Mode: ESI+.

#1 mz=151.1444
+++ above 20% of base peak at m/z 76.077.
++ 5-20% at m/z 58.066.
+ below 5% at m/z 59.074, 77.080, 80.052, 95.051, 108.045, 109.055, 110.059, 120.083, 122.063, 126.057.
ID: Ion formula C6H19N2O2+; adduct and structure open. (p = 1.00). Retention 0.2 min.
Peak formulas, by exact mass: m/z 58.066 C3H8N+ (loss of C3H11NO2); m/z 76.077 C3H10NO+ (loss of C3H9NO)

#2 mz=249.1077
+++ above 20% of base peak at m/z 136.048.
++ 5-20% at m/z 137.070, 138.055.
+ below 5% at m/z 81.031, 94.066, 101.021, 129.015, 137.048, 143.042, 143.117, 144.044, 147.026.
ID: Ion formula C8H14N6NaO2+; adduct and structure open. This ion alone may not settle the call. (p = 0.97). Retention 0.2 min.
Peak formulas, by exact mass: m/z 136.048 C4H7N3NaO+ (loss of C4H7N3O); m/z 137.070 C5H7N5+•

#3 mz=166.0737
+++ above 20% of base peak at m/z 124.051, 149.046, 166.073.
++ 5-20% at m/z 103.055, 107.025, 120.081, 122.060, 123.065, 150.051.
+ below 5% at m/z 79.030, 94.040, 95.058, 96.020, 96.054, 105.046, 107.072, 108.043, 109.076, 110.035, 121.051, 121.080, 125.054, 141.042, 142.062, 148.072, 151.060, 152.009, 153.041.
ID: Ion C6H8N5O+, likely [M+H]+ of C6H7N5O; structure open. Class: Imidazopyrimidines. (p = 1.00). Retention 0.3 min.
Possible structures for C6H7N5O [M+H]+ (probability): 15% 7-MeG, Cn1cnc2nc(N)nc(O)c21; 5% 9-Methylguanine, Cn1cnc2c(O)nc(N)nc21; 4% 1-Methylguanine, Cn1c(N)nc2nc[nH]c2c1=O; 76% none of these
Peak formulas, by exact mass: m/z 107.025 C5H3N2O+ (loss of CH5N3); m/z 124.051 C5H6N3O+ (loss of CH2N2); m/z 149.046 C6H5N4O+ (loss of NH3); m/z 166.073 C6H8N5O+ precursor

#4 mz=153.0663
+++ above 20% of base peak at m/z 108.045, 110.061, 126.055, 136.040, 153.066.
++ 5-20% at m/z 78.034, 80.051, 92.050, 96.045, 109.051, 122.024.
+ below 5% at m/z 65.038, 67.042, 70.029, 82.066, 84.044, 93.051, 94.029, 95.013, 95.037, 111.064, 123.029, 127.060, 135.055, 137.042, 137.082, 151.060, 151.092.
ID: Formula C7H8N2O2, ion [M+H]+. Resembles N1-Methyl-2-pyridone-5-carboxamide (Cn1cc(C(=N)O)ccc1=O) but not peak for peak; possibly an isomer. Retention 0.4 min.
Peak formulas, by exact mass: m/z 65.038 C5H5+ (loss of C2H4N2O2); m/z 70.029 C3H4NO+ (loss of C4H5NO); m/z 78.034 C5H4N+ (loss of C2H5NO2); m/z 80.051 C5H6N+ (loss of C2H3NO2); m/z 82.066 C5H8N+ (loss of C2HNO2); m/z 84.044 C4H6NO+ (loss of C3H3NO); m/z 92.050 C6H6N+ (loss of CH3NO2); m/z 94.029 C5H4NO+ (loss of C2H5NO); m/z 108.045 C6H6NO+ (loss of CH3NO); m/z 110.061 C6H8NO+ (loss of HNCO); m/z 122.024 C6H4NO2+ (loss of CH5N); m/z 135.055 C7H7N2O+ (loss of H2O); m/z 136.040 C7H6NO2+ (loss of NH3)

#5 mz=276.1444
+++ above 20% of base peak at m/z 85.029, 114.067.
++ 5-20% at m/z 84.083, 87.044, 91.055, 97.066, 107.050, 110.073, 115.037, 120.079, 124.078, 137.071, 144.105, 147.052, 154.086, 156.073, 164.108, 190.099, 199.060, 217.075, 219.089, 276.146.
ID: Ion formula C12H22NO6+; adduct and structure open. (p = 0.94). Retention 0.4 min.
Peak formulas, by exact mass: m/z 85.029 C4H5O2+ (loss of C8H17NO4); m/z 87.044 C4H7O2+ (loss of C8H15NO4); m/z 91.055 C7H7+ (loss of C5H15NO6); m/z 97.066 C6H9O+ (loss of C6H13NO5); m/z 107.050 C7H7O+ (loss of C5H15NO5); m/z 154.086 C8H12NO2+ (loss of C4H10O4); m/z 164.108 C10H14NO+ (loss of C2H8O5); m/z 199.060 C9H11O5+ (loss of C3H11NO); m/z 276.146 C12H22NO6+ precursor

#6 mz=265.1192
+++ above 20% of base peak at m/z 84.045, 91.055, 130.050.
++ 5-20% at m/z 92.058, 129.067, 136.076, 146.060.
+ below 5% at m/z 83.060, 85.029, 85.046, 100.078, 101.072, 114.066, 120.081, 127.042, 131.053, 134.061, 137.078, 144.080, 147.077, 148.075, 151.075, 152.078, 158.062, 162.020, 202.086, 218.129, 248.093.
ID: Neutral formula C13H16N2O4 ([M+H]+); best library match Phenylacetylglutamine, SMILES c1cccc(CC(=O)NC(CCC(N)=O)C(=O)O)c1. Retention 0.5 min.
Peak formulas, by exact mass: m/z 83.060 C4H7N2+ (loss of C9H10O4); m/z 84.045 C4H6NO+ (loss of C9H11NO3); m/z 91.055 C7H7+ benzyl/tropylium; m/z 129.067 C5H9N2O2+ (loss of C8H8O2); m/z 130.050 C5H8NO3+ (*C(CCC(N)=O)C(=O)O); m/z 136.076 C8H10NO+ (*NC(=O)Cc1ccccc1); m/z 147.077 C5H11N2O3+ (*NC(CCC(N)=O)C(=O)O)

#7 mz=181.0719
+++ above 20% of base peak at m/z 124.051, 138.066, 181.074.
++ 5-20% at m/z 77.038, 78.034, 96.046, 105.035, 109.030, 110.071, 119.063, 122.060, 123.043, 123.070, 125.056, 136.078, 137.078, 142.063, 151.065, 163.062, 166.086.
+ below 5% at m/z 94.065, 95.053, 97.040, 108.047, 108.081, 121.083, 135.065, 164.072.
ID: Ion C7H9N4O2+, likely [M+H]+ of C7H8N4O2; structure open. (p = 0.94). Retention 0.5 min.
Possible structures for C7H8N4O2 [M+H]+ (probability): 11% Theophylline, Cn1c(=O)c2[nH]cnc2n(C)c1=O; 7% Paraxanthine, Cn1c(O)nc2ncn(C)c2c1=O; 82% none of these
Peak formulas, by exact mass: m/z 78.034 C5H4N+ (loss of C2H5N3O2); m/z 97.040 C4H5N2O+ (loss of C3H4N2O); m/z 110.071 C5H8N3+ (loss of C2HNO2); m/z 124.051 C5H6N3O+ (loss of C2H3NO); m/z 138.066 C6H8N3O+ (loss of HNCO); m/z 163.062 C7H7N4O+ (loss of H2O); m/z 181.074 C7H9N4O2+ precursor

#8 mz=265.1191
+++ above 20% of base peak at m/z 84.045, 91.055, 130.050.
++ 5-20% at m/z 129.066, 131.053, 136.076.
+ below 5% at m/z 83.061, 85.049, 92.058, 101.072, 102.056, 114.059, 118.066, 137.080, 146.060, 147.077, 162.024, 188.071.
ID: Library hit: Phenylacetylglutamine; C13H16N2O4; [M+H]+; NC(=O)CCC(NC(=O)Cc1ccccc1)C(=O)O. Retention 0.6 min.
Peak formulas, by exact mass: m/z 83.061 C4H7N2+ (loss of C9H10O4); m/z 84.045 C4H6NO+ (loss of C9H11NO3); m/z 91.055 C7H7+ benzyl/tropylium; m/z 101.072 C4H9N2O+ (loss of C9H8O3); m/z 102.056 C4H8NO2+ (loss of C9H9NO2); m/z 129.066 C5H9N2O2+ (loss of C8H8O2); m/z 130.050 C5H8NO3+ (*C(CCC(N)=O)C(=O)O); m/z 136.076 C8H10NO+ (*NC(=O)Cc1ccccc1); m/z 147.077 C5H11N2O3+ (*NC(CCC(N)=O)C(=O)O)

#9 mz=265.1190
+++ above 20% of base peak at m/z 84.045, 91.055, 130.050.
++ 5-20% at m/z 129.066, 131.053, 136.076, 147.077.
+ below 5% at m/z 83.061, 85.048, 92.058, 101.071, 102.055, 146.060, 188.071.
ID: Neutral formula C13H16N2O4 ([M+H]+); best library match Phenylacetylglutamine, SMILES C(CC(N)=O)C(NC(=O)Cc1ccccc1)C(=O)O. Retention 0.6 min.
Peak formulas, by exact mass: m/z 83.061 C4H7N2+ (loss of C9H10O4); m/z 84.045 C4H6NO+ (loss of C9H11NO3); m/z 91.055 C7H7+ benzyl/tropylium; m/z 101.071 C4H9N2O+ (loss of C9H8O3); m/z 102.055 C4H8NO2+ (loss of C9H9NO2); m/z 129.066 C5H9N2O2+ (loss of C8H8O2); m/z 130.050 C5H8NO3+ (*C(CCC(N)=O)C(=O)O); m/z 136.076 C8H10NO+ (*NC(=O)Cc1ccccc1); m/z 147.077 C5H11N2O3+ (*NC(CCC(N)=O)C(=O)O)

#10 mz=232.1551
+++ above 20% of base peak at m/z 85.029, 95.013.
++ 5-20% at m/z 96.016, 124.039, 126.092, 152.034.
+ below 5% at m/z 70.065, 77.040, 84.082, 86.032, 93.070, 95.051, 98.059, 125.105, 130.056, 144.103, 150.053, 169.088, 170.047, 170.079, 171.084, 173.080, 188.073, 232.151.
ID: Level 3: CAR 4:0 | C11H21NO4 | [M+H]+. Retention 0.6 min.
Peak formulas, by exact mass: m/z 85.029 C4H5O2+ (loss of C7H17NO2); m/z 95.013 C5H3O2+ (loss of C6H19NO2); m/z 124.039 C6H6NO2+ (loss of C5H16O2); m/z 126.092 C7H12NO+ (loss of C4H10O3)

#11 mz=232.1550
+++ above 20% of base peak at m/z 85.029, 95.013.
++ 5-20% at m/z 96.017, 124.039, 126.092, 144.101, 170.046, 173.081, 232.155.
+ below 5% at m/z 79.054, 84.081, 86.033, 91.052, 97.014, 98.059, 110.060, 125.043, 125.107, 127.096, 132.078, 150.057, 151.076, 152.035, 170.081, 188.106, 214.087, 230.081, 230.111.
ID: [M+H]+ of CAR 4:0, C11H21NO4 (rule-based lipid annotation). Branching and the place of the chain on the backbone are not determined. Retention 0.6 min.
Peak formulas, by exact mass: m/z 84.081 C5H10N+ (loss of C6H12O4); m/z 85.029 C4H5O2+ (loss of C7H17NO2); m/z 95.013 C5H3O2+ (loss of C6H19NO2); m/z 124.039 C6H6NO2+ (loss of C5H16O2); m/z 126.092 C7H12NO+ (loss of C4H10O3); m/z 144.101 C7H14NO2+ (loss of C4H8O2); m/z 170.081 C8H12NO3+ (loss of C3H10O); m/z 173.081 C8H13O4+ (loss of C3H9N); m/z 232.155 C11H22NO4+ precursor

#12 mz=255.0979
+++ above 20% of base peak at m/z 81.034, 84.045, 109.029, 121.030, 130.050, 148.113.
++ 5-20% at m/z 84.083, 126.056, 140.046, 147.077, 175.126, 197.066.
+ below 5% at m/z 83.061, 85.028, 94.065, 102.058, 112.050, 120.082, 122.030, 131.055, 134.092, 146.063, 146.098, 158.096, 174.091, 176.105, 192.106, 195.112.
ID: Ion formula C11H15N2O5+; adduct and structure open. Class: Carboxylic acids and derivatives. (p = 0.98). Retention 0.6 min.
Peak formulas, by exact mass: m/z 81.034 C5H5O+ (loss of C6H10N2O4); m/z 84.045 C4H6NO+ (loss of C7H9NO4); m/z 94.065 C6H8N+ (loss of C5H7NO5); m/z 109.029 C6H5O2+ (loss of C5H10N2O3); m/z 120.082 C8H10N+ (loss of C3H5NO5); m/z 121.030 C7H5O2+ (loss of C4H10N2O3); m/z 126.056 C6H8NO2+ (loss of C5H7NO3); m/z 130.050 C5H8NO3+ (loss of C6H7NO2); m/z 147.077 C5H11N2O3+ (loss of C6H4O2); m/z 148.113 C10H14N+ (loss of CHNO5)

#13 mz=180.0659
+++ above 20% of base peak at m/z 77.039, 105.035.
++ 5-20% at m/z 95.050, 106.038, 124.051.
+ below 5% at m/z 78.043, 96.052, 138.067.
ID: Ion formula C9H10NO3+; adduct and structure open. (p = 1.00). Retention 0.7 min.
Peak formulas, by exact mass: m/z 77.039 C6H5+ (loss of C3H5NO3); m/z 95.050 C6H7O+ (loss of C3H3NO2); m/z 105.035 C7H5O+ (loss of C2H5NO2)

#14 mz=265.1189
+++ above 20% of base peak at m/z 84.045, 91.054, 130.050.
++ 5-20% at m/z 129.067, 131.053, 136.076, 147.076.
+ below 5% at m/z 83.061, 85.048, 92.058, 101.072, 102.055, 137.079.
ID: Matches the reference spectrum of Phenylacetylglutamine. Formula C13H16N2O4, ion [M+H]+, structure NC(=O)CCC(NC(=O)Cc1ccccc1)C(=O)O. Retention 0.7 min.
Peak formulas, by exact mass: m/z 83.061 C4H7N2+ (loss of C9H10O4); m/z 84.045 C4H6NO+ (loss of C9H11NO3); m/z 91.054 C7H7+ benzyl/tropylium; m/z 101.072 C4H9N2O+ (loss of C9H8O3); m/z 102.055 C4H8NO2+ (loss of C9H9NO2); m/z 129.067 C5H9N2O2+ (loss of C8H8O2); m/z 130.050 C5H8NO3+ (*C(CCC(N)=O)C(=O)O); m/z 136.076 C8H10NO+ (*NC(=O)Cc1ccccc1); m/z 147.076 C5H11N2O3+ (*NC(CCC(N)=O)C(=O)O)

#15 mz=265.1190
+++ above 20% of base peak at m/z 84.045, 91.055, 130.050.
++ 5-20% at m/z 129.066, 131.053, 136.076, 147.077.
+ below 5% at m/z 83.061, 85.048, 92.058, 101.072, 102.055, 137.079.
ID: Phenylacetylglutamine, C13H16N2O4, [M+H]+, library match (level 2). SMILES NC(=O)CCC(NC(=O)Cc1ccccc1)C(=O)O. Retention 0.7 min.
Peak formulas, by exact mass: m/z 83.061 C4H7N2+ (loss of C9H10O4); m/z 84.045 C4H6NO+ (loss of C9H11NO3); m/z 91.055 C7H7+ benzyl/tropylium; m/z 101.072 C4H9N2O+ (loss of C9H8O3); m/z 102.055 C4H8NO2+ (loss of C9H9NO2); m/z 129.066 C5H9N2O2+ (loss of C8H8O2); m/z 130.050 C5H8NO3+ (*C(CCC(N)=O)C(=O)O); m/z 136.076 C8H10NO+ (*NC(=O)Cc1ccccc1); m/z 147.077 C5H11N2O3+ (*NC(CCC(N)=O)C(=O)O)

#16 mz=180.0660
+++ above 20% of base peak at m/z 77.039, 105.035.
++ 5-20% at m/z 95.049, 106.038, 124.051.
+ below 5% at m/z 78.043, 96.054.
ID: Ion formula C9H10NO3+; adduct and structure open. (p = 1.00). Retention 0.8 min.
Peak formulas, by exact mass: m/z 77.039 C6H5+ (loss of C3H5NO3); m/z 95.049 C6H7O+ (loss of C3H3NO2); m/z 105.035 C7H5O+ (loss of C2H5NO2)

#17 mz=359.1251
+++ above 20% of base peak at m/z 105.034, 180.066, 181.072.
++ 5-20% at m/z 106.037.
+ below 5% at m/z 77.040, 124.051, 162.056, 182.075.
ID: Ion formula C18H19N2O6+; adduct and structure open. Class: Benzene and substituted derivatives. (p = 1.00). Retention 0.9 min.
Possible structures for C9H9NO3 [2M+H]+ (probability): 30% Hippuric acid, O=C(O)CNC(=O)c1ccccc1; 70% none of these
Peak formulas, by exact mass: m/z 105.034 C7H5O+; m/z 180.066 C9H10NO3+ (loss of C9H9NO3); m/z 181.072 C6H13O6+ (loss of C12H6N2)

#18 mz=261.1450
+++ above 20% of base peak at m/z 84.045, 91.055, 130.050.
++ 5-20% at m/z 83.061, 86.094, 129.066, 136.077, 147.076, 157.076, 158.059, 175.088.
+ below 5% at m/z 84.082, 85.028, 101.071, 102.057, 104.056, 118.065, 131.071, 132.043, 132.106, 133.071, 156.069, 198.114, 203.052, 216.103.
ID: Ion C11H21N2O5+, likely [M+H]+ of C11H20N2O5; structure open. (p = 0.95). Retention 0.9 min.
Peak formulas, by exact mass: m/z 83.061 C4H7N2+ (loss of C7H14O5); m/z 84.045 C4H6NO+ (loss of C7H15NO4); m/z 91.055 C7H7+ (loss of C4H14N2O5); m/z 101.071 C4H9N2O+ (loss of C7H12O4); m/z 129.066 C5H9N2O2+ (loss of C6H12O3); m/z 130.050 C5H8NO3+ (loss of C6H13NO2); m/z 136.077 C8H10NO+ (loss of C3H11NO4); m/z 147.076 C5H11N2O3+ (loss of C6H10O2); m/z 157.076 C10H9N2+ (loss of CH12O5); m/z 198.114 C10H16NO3+ (loss of CH5NO2)

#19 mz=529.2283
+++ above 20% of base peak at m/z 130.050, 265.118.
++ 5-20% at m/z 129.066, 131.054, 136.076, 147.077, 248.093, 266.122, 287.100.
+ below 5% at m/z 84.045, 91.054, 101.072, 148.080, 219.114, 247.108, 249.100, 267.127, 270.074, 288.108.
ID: Ion formula C26H33N4O8+; adduct and structure open. Class: Carboxylic acids and derivatives. (p = 1.00). Retention 1.1 min.
Peak formulas, by exact mass: m/z 129.066 C5H9N2O2+; m/z 130.050 C5H8NO3+; m/z 136.076 C8H10NO+; m/z 147.077 C5H11N2O3+; m/z 247.108 C13H15N2O3+; m/z 248.093 C13H14NO4+; m/z 265.118 C13H17N2O4+; m/z 287.100 C10H15N4O6+

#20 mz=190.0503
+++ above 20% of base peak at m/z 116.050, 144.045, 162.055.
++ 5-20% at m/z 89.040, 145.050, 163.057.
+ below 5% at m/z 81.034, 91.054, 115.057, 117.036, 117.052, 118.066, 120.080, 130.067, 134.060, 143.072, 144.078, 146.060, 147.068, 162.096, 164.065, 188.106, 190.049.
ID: [M+H]+ of C10H7NO3. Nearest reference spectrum Kynurenic acid, O=C(O)c1cc(=O)c2ccccc2[nH]1; the fit is partial, so an isomer is as likely. The spectrum does not separate it from 1-oxo-1,2-dihydroisoquinoline-3-carboxylic acid (O=C(O)c1cc2ccccc2c(=O)[nH]1). Retention 1.2 min.
Peak formulas, by exact mass: m/z 89.040 C7H5+ (loss of C3H3NO3); m/z 116.050 C8H6N+ (loss of C2H2O3); m/z 134.060 C8H8NO+ (loss of C2O2); m/z 144.045 C9H6NO+ (loss of CH2O2); m/z 162.055 C9H8NO2+ (loss of CO); m/z 190.049 C10H8NO3+ precursor

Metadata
Organism or sample type: Homo sapiens
Instrument: maXis
Treatment: storage in fridge for 24 hours
Material: urine
Data set: Urine Storage Study 5.16.22
